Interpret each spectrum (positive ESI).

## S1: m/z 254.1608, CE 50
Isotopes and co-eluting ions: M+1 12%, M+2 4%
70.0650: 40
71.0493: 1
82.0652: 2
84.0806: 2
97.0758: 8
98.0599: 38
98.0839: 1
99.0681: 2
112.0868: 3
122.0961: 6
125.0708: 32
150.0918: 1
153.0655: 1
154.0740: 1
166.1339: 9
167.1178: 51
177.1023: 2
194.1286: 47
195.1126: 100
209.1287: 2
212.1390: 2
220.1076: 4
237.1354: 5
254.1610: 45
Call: Ion formula C11H20N5O2+; adduct and structure open. Likely class: Carboxylic acids and derivatives. Confidence 1.00. Retention time: 332 s.
Peak formulas, by exact mass: 254.1610: precursor; 195.1126: C10H15N2O2+ loss of CH5N3; 194.1286: C10H16N3O+ loss of CH4N2O; 167.1178: C9H15N2O+ loss of C2H5N3O; 166.1339: C9H16N3+ loss of C2H4N2O2; 125.0708: C6H9N2O+; 122.0961: C8H12N+; 98.0599: C5H8NO+; 97.0758: C5H9N2+; 70.0650: C4H8N+

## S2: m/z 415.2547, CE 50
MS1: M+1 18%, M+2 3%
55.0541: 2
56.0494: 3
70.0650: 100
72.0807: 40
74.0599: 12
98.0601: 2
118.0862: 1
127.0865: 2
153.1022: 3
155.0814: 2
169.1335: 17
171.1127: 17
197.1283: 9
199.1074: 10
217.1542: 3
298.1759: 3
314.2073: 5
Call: Ion C19H35N4O6+, likely [M+H]+ of C19H34N4O6; structure open. Likely class: Polypeptides. Confidence 1.00. Retention time: 332 s.
Peak formulas, by exact mass: 314.2073: C15H28N3O4+; 199.1074: C9H15N2O3+; 197.1283: C10H17N2O2+; 171.1127: C8H15N2O2+; 169.1335: C9H17N2O+; 74.0599: C3H8NO+; 72.0807: C4H10N+; 70.0650: C4H8N+
Structure candidates for C19H34N4O6 [M+H]+, most likely first: CC(C)C(NC(=O)C(NC(=O)C1CCCN1C(=O)C(N)C(C)O)C(C)C)C(=O)O (in silico) (0.21); not listed (0.79)

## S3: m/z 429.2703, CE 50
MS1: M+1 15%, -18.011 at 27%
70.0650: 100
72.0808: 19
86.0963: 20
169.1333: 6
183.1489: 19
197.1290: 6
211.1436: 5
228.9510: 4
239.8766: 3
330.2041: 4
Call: Ion C20H37N4O6+, likely [M+H]+ of C20H36N4O6; structure open. Likely class: Polypeptides. Confidence 0.99. Retention time: 335 s.
Peak formulas, by exact mass: 211.1436: C11H19N2O2+; 197.1290: C10H17N2O2+; 183.1489: C10H19N2O+; 169.1333: C9H17N2O+; 86.0963: C5H12N+; 72.0808: C4H10N+; 70.0650: C4H8N+
Structure candidates for C20H36N4O6 [M+H]+, most likely first: CCC(C)C(NC(=O)C1CCCN1C(=O)C(N)C(C)C)C(=O)NC(C(=O)O)C(C)O (in silico) (0.08); CC(C)CC(NC(=O)C1CCCN1C(=O)C(N)C(C)C)C(=O)NC(C(=O)O)C(C)O (in silico) (0.04); not listed (0.88)

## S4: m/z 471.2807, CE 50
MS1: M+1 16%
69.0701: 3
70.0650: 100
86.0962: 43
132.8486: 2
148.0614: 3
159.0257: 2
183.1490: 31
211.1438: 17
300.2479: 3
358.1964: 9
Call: Ion C22H39N4O7+, likely [M+H]+ of C22H38N4O7; structure open. Confidence 0.99. Retention time: 333 s.
Peak formulas, by exact mass: 358.1964: C16H28N3O6+; 211.1438: C11H19N2O2+; 183.1490: C10H19N2O+; 86.0962: C5H12N+; 70.0650: C4H8N+

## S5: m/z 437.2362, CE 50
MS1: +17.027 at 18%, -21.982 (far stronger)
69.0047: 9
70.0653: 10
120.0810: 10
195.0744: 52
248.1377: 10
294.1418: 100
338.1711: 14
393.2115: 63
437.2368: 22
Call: Ion C19H34N4NaO6+, likely [M+Na]+ of C19H34N4O6; structure open. Likely class: Polypeptides. Confidence 1.00. Retention time: 334 s.
Peak formulas, by exact mass: 437.2368: precursor; 338.1711: C16H24N3O5+ loss of C3H10NNaO; 294.1418: C12H21N3NaO4+; 195.0744: C7H12N2NaO3+; 120.0810: C8H10N+; 70.0653: C4H8N+
Structure candidates for C19H34N4O6 [M+Na]+, most likely first: CC(C)C(NC(=O)C(NC(=O)C1CCCN1C(=O)C(N)C(C)O)C(C)C)C(=O)O (in silico) (0.12); CC(C)C(N)C(=O)N1CCCC1C(=O)NC(C(=O)NC(C(=O)O)C(C)C)C(C)O (in silico) (0.04); not listed (0.84)

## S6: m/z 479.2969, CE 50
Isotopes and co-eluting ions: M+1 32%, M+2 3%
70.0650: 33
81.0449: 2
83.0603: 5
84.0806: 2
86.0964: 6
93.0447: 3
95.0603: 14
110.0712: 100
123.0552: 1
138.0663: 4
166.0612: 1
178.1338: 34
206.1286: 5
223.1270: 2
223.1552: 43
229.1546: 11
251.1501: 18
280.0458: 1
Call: Ion formula C23H39N6O5+; adduct and structure open. Likely class: Polypeptides. Confidence 1.00. Retention time: 331 s.
Peak formulas, by exact mass: 251.1501: C12H19N4O2+; 229.1546: C11H21N2O3+; 223.1552: C11H19N4O+; 206.1286: C11H16N3O+; 178.1338: C10H16N3+; 138.0663: C6H8N3O+; 110.0712: C5H8N3+; 95.0603: C5H7N2+; 86.0964: C5H12N+; 83.0603: C4H7N2+; 70.0650: C4H8N+

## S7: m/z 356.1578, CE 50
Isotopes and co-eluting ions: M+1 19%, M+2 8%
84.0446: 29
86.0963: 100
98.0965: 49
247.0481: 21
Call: Ion C14H27KN3O5+, likely [M+K]+ of C14H27N3O5; structure open. Another ion of the same compound would help confirm this. Confidence 0.90. Retention time: 331 s.
Peak formulas, by exact mass: 98.0965: C6H12N+; 86.0963: C5H12N+; 84.0446: C4H6NO+

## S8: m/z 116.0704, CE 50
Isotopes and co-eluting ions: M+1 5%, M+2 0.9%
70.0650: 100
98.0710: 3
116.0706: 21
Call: Ion formula C5H10NO2+; adduct and structure open. Likely class: Carboxylic acids and derivatives. Possibly formed in the source. Confidence 1.00. Retention time: 333 s.
Peak formulas, by exact mass: 116.0706: precursor; 70.0650: C4H8N+ loss of CH2O2

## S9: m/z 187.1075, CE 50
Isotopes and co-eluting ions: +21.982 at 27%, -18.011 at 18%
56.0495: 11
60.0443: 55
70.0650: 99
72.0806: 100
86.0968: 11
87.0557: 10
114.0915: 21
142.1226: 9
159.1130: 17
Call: Ion formula C8H15N2O3+; adduct and structure open. Likely class: Carboxylic acids and derivatives. Confidence 1.00. Retention time: 335 s.
Peak formulas, by exact mass: 159.1130: C7H15N2O2+ loss of CO; 114.0915: C6H12NO+ loss of C2H3NO2; 87.0557: C3H7N2O+; 86.0968: C5H12N+; 72.0806: C4H10N+; 70.0650: C4H8N+; 60.0443: C2H6NO+; 56.0495: C3H6N+

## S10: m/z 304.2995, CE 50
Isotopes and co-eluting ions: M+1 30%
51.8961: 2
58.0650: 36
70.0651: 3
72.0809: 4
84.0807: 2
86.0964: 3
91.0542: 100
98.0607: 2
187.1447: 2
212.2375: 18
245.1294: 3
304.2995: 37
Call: Ion formula C21H38N+; adduct and structure open. Likely class: Benzene and substituted derivatives. Confidence 1.00. Retention time: 333 s.
Peak formulas, by exact mass: 304.2995: precursor; 212.2375: C14H30N+ loss of C7H8; 91.0542: C7H7+; 72.0809: C4H10N+; 58.0650: C3H8N+

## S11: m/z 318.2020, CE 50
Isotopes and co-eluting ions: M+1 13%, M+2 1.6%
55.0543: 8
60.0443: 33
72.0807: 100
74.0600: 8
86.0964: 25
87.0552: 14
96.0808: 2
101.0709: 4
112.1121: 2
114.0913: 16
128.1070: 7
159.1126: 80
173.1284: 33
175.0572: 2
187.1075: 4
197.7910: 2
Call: Ion C14H28N3O5+, likely [M+H]+ of C14H27N3O5; structure open. Likely class: Carboxylic acids and derivatives. Confidence 1.00. Retention time: 334 s.
Peak formulas, by exact mass: 173.1284: C8H17N2O2+; 159.1126: C7H15N2O2+; 128.1070: C7H14NO+; 114.0913: C6H12NO+; 87.0552: C3H7N2O+; 86.0964: C5H12N+; 74.0600: C3H8NO+; 72.0807: C4H10N+; 60.0443: C2H6NO+; 55.0543: C4H7+
Structure candidates for C14H27N3O5 [M+H]+, most likely first: Ser-Val-Leu, CC(C)CC(NC(=O)C(NC(=O)C(N)CO)C(C)C)C(=O)O (0.12); Ser-Leu-Val, CC(C)CC(NC(=O)C(N)CO)C(=O)NC(C(=O)O)C(C)C (0.06); Ser-Val-Ile, CCC(C)C(NC(=O)C(NC(=O)C(N)CO)C(C)C)C(=O)O (0.04); not listed (0.78)

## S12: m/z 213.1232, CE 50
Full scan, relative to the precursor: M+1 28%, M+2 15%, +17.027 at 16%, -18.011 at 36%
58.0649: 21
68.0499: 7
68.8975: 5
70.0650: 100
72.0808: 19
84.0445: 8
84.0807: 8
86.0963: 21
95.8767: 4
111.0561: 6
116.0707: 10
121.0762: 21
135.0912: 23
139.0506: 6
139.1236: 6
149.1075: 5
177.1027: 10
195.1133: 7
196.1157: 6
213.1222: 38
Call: Ion formula C10H17N2O3+; adduct and structure open. Likely class: Carboxylic acids and derivatives. Possibly formed in the source. Confidence 1.00. Retention time: 333 s.
Peak formulas, by exact mass: 213.1222: precursor; 195.1133: C10H15N2O2+ loss of H2O; 177.1027: C10H13N2O+ loss of 2 H2O; 149.1075: C9H13N2+ loss of CH2O2 + H2O; 139.1236: C8H15N2+ loss of C2H2O3; 139.0506: C6H7N2O2+ loss of C4H10O; 135.0912: C8H11N2+ loss of C2H6O3; 121.0762: C7H9N2+ loss of C3H8O3; 116.0707: C5H10NO2+ loss of C5H7NO; 111.0561: C5H7N2O+; 86.0963: C5H12N+; 84.0807: C5H10N+; 84.0445: C4H6NO+; 72.0808: C4H10N+; 70.0650: C4H8N+; 68.0499: C4H6N+; 58.0649: C3H8N+

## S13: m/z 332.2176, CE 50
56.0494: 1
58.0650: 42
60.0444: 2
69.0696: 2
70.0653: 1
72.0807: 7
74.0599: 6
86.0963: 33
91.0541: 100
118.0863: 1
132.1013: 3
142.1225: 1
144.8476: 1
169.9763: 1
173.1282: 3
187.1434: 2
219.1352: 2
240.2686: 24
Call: Ion C15H30N3O5+, likely [M+H]+ of C15H29N3O5; structure open. Confidence 0.98. Retention time: 333 s.
Peak formulas, by exact mass: 91.0541: C7H7+; 86.0963: C5H12N+; 74.0599: C3H8NO+; 72.0807: C4H10N+; 58.0650: C3H8N+
Structure candidates for C15H29N3O5 [M+H]+, most likely first: Ile-Thr-Val, CCC(C)C(N)C(=O)NC(C(=O)NC(C(=O)O)C(C)C)C(C)O (0.50); Leu-Thr-Val, CC(C)CC(N)C(=O)NC(C(=O)NC(C(=O)O)C(C)C)C(C)O (0.08); not listed (0.42)

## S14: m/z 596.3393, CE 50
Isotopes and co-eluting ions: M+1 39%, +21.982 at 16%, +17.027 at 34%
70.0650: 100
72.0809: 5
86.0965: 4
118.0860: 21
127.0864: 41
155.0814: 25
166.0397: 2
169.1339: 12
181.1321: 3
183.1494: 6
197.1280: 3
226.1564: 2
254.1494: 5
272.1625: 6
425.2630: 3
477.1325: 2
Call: Ion C27H46N7O8+, likely [M+H]+ of C27H45N7O8; structure open. Likely class: Polypeptides. Confidence 0.93. Retention time: 334 s.
Peak formulas, by exact mass: 254.1494: C12H20N3O3+; 183.1494: C10H19N2O+; 169.1339: C9H17N2O+; 155.0814: C7H11N2O2+; 127.0864: C6H11N2O+; 118.0860: C5H12NO2+; 86.0965: C5H12N+; 72.0809: C4H10N+; 70.0650: C4H8N+
Structure candidates for C27H45N7O8 [M+H]+, most likely first: CC(C)CC(NC(=O)C1CCCN1C(=O)CN)C(=O)NCC(=O)N1CCCC1C(=O)NC(C(=O)NCC(=O)O)C(C)C (in silico) (0.10); not listed (0.90)

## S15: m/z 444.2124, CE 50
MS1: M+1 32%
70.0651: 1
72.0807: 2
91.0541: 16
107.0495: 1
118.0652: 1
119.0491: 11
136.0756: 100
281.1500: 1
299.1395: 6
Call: Ion formula C23H30N3O6+; adduct and structure open. Likely class: Carboxylic acids and derivatives. Confidence 1.00. Retention time: 333 s.
Peak formulas, by exact mass: 299.1395: C17H19N2O3+; 136.0756: C8H10NO+; 119.0491: C8H7O+; 91.0541: C7H7+

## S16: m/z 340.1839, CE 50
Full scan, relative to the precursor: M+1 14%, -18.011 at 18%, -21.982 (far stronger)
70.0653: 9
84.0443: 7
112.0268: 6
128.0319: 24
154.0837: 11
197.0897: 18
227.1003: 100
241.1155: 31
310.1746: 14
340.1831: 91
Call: Ion C14H27N3NaO5+, likely [M+Na]+ of C14H27N3O5; structure open. Confidence 0.99. Retention time: 332 s.
Peak formulas, by exact mass: 340.1831: precursor; 241.1155: C9H18N2NaO4+ loss of C5H9NO; 227.1003: C8H16N2NaO4+; 197.0897: C7H14N2NaO3+; 154.0837: C6H13NNaO2+; 128.0319: C3H7NNaO3+; 84.0443: C4H6NO+; 70.0653: C4H8N+
Structure candidates for C14H27N3O5 [M+Na]+, most likely first: Val-Ser-Leu, CC(C)CC(NC(=O)C(CO)NC(=O)C(N)C(C)C)C(=O)O (0.13); Val-Ser-Ile, CCC(C)C(NC(=O)C(CO)NC(=O)C(N)C(C)C)C(=O)O (0.05); Ser-Val-Leu, CC(C)CC(NC(=O)C(NC(=O)C(N)CO)C(C)C)C(=O)O (0.04); not listed (0.78)

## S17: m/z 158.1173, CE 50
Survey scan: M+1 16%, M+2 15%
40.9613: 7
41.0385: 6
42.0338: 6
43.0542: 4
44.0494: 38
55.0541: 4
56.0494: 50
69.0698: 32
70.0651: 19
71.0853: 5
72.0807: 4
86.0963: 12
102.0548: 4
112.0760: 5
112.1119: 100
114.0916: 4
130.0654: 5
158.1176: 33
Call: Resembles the [M+H]+ spectrum of Azepane-2-carboxylic acid (O=C(O)C1CCCCCN1, m/z 144.1019); the precursor differs by +CH2. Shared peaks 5, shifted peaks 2. So [M+H]+ of C8H15NO2. Suggests one more CH2 (methylated form or homolog). The scaffold is a hypothesis. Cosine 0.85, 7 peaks. Retention time: 332 s.
Peak formulas, by exact mass: 158.1176: precursor; 112.1119: C7H14N+ loss of CH2O2; 70.0651: C4H8N+ loss of C4H8O2; 69.0698: C5H9+ loss of C3H7NO2; 56.0494: C3H6N+; 55.0541: C4H7+; 44.0494: C2H6N+; 42.0338: C2H4N+; 41.0385: C3H5+

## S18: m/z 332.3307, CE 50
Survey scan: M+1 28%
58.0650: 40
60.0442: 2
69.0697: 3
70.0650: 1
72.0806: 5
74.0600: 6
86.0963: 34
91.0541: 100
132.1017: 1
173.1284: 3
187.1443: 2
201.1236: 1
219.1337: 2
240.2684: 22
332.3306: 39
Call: Ion formula C23H42N+; adduct and structure open. Likely class: Benzene and substituted derivatives. Confidence 1.00. Retention time: 332 s.
Peak formulas, by exact mass: 332.3306: precursor; 240.2684: C16H34N+ loss of C7H8; 91.0541: C7H7+; 86.0963: C5H12N+; 72.0806: C4H10N+; 58.0650: C3H8N+

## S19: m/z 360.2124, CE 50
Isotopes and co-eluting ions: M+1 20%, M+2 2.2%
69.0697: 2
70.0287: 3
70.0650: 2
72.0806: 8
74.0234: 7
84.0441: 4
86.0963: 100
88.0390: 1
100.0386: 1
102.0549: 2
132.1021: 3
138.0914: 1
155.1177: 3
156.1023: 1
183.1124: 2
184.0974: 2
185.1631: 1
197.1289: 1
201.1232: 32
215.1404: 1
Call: Ion C16H30N3O6+, likely [M+H]+ of C16H29N3O6; structure open. Confidence 1.00. Retention time: 333 s.
Peak formulas, by exact mass: 201.1232: C9H17N2O3+; 86.0963: C5H12N+; 74.0234: C2H4NO2+; 72.0806: C4H10N+

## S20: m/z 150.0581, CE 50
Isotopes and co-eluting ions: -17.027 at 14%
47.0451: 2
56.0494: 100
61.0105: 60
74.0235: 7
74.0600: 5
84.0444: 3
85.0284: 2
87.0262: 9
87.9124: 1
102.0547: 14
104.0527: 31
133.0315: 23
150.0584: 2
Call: Putatively Methionine (C5H11NO2S, [M+H]+): CSCCC(N)C(=O)O Regioisomers cannot be ruled out by MS2. (Carboxylic acids and derivatives). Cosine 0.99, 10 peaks. Retention time: 332 s.
Peak formulas, by exact mass: 150.0584: precursor; 133.0315: C5H9O2S+ loss of NH3; 104.0527: C4H10NS+ loss of CH2O2; 102.0547: C4H8NO2+ loss of CH4S; 87.0262: C4H7S+ loss of CH5NO2; 85.0284: C4H5O2+ loss of CH7NS; 84.0444: C4H6NO+ loss of CH6OS; 74.0600: C3H8NO+ loss of C2H4OS; 74.0235: C2H4NO2+ loss of C3H8S; 61.0105: C2H5S+ loss of C3H7NO2; 56.0494: C3H6N+ loss of C2H6O2S

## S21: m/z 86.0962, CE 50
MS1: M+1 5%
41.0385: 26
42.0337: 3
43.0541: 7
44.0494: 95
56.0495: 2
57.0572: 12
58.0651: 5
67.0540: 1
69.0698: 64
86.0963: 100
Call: Ion formula C5H12N+; adduct and structure open. Possibly formed in the source. Confidence 1.00. Retention time: 333 s.
Peak formulas, by exact mass: 86.0963: precursor; 69.0698: C5H9+ loss of NH3; 58.0651: C3H8N+ loss of C2H4; 44.0494: C2H6N+ loss of C3H6; 43.0541: C3H7+ loss of C2H5N; 41.0385: C3H5+ loss of C2H7N

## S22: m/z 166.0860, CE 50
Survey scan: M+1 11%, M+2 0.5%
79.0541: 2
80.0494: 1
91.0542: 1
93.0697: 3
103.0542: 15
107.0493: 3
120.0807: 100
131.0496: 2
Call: Putatively Phenylalanine (C9H11NO2, [M+H]+): NC(Cc1ccccc1)C(=O)O Regioisomers cannot be ruled out by MS2. Belongs to Carboxylic acids and derivatives. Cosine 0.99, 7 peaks. Retention time: 332 s.
Peak formulas, by exact mass: 131.0496: C9H7O+ loss of H2O + NH3; 120.0807: C8H10N+ loss of CH2O2; 107.0493: C7H7O+ loss of C2H5NO; 103.0542: C8H7+ loss of CH5NO2; 93.0697: C7H9+ loss of C2H3NO2; 91.0542: C7H7+ loss of C2H5NO2; 79.0541: C6H7+ loss of C3H5NO2

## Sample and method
MS platform: Thermo Orbitrap Exploris 240
Run type: pooled QC
This injection: material: Bacterial cells
Study: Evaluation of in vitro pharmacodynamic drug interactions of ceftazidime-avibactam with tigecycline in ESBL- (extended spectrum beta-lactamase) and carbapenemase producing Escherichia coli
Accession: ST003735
